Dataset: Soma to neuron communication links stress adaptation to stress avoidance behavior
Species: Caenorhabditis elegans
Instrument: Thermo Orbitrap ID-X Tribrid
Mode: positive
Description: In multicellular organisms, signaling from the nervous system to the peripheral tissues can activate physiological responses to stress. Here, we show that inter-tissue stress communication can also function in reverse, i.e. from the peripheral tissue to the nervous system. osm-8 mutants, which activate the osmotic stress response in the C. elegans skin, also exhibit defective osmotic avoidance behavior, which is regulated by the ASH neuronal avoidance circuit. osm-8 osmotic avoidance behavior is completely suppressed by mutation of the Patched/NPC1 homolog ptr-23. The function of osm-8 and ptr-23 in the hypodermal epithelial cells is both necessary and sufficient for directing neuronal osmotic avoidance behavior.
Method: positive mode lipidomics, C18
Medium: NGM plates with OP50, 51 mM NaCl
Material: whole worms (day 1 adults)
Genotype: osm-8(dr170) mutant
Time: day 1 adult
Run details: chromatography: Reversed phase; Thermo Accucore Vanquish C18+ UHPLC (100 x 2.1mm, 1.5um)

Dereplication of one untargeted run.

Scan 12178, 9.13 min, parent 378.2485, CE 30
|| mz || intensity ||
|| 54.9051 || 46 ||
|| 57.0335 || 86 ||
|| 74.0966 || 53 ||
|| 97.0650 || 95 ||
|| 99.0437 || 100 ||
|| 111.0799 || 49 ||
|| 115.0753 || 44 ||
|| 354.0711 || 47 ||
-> The ion is C18H36NO7+.
Annotated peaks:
- 115.0753 C6H11O2+
- 111.0799 C7H11O+
- 99.0437 C5H7O2+
- 97.0650 C6H9O+
- 57.0335 C3H5O+

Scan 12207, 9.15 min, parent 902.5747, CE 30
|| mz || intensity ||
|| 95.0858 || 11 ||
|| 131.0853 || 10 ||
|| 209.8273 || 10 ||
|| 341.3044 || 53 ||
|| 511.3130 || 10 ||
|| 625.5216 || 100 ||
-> The ion is C47H85NO13P+. Class: Glycerophospholipids.
Annotated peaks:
- 625.5216 C44H67NO+•
- 511.3130 C27H45NO8+•
- 341.3044 C21H41O3+
- 131.0853 C10H11+
- 95.0858 C7H11+

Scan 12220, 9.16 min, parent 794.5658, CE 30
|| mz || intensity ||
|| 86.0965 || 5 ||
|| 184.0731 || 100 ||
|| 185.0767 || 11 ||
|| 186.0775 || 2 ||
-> C45H81NO8P+; most likely C45H80NO8P as [M+H]+. No structure assigned. Class: Glycerophospholipids.
Annotated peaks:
- 184.0731 C5H15NO4P+
- 86.0965 C5H12N+

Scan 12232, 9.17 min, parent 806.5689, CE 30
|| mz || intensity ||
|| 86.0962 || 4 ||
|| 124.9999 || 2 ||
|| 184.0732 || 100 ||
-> Lipid PC 38:6 (C46H80NO8P, [M+H]+); chains and positions are not fixed.
Annotated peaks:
- 184.0732 C5H15NO4P+

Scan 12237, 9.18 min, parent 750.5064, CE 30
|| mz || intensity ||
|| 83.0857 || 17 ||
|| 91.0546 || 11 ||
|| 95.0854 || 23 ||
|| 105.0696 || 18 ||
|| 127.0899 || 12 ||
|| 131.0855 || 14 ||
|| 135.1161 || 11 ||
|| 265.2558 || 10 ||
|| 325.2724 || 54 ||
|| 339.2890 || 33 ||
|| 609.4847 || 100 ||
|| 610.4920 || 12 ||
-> phosphatidylethanolamine; PE 37:6; C42H72NO8P; [M+H]+.
Annotated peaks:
- 339.2890 C21H39O3+
- 325.2724 C20H37O3+
- 135.1161 C10H15+
- 131.0855 C10H11+
- 105.0696 C8H9+
- 95.0854 C7H11+
- 91.0546 C7H7+
- 83.0857 C6H11+

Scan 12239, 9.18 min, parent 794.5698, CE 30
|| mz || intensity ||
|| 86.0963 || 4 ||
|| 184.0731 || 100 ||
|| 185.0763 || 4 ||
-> C45H81NO8P+; most likely C45H80NO8P as [M+H]+. No structure assigned. Class: Glycerophospholipids.
Annotated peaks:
- 184.0731 C5H15NO4P+
- 86.0963 C5H12N+

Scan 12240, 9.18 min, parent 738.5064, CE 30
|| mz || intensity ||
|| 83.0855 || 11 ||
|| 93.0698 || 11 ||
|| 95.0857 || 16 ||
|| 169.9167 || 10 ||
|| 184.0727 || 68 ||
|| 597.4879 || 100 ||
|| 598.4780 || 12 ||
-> The ion is C41H73NO8P+. Class: Glycerophospholipids.
Annotated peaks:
- 597.4879 C39H65O4+
- 184.0727 C5H15NO4P+
- 95.0857 C7H11+
- 93.0698 C7H9+
- 83.0855 C6H11+

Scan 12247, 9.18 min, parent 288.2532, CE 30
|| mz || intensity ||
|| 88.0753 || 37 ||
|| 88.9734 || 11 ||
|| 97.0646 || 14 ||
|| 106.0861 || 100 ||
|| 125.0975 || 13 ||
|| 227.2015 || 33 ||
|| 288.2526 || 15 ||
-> Lauryl diethanolamide, CCCCCCCCCCCC(=O)N(CCO)CCO or a close isomer (C16H33NO3, [M+H]+). Class: Fatty Acyls.
Possible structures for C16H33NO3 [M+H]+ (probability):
- Lauryl diethanolamide, CCCCCCCCCCCC(=O)N(CCO)CCO (16%)
- something else (84%)
Annotated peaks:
- 288.2526 precursor
- 106.0861 C4H12NO2+
- 97.0646 C6H9O+
- 88.0753 C4H10NO+
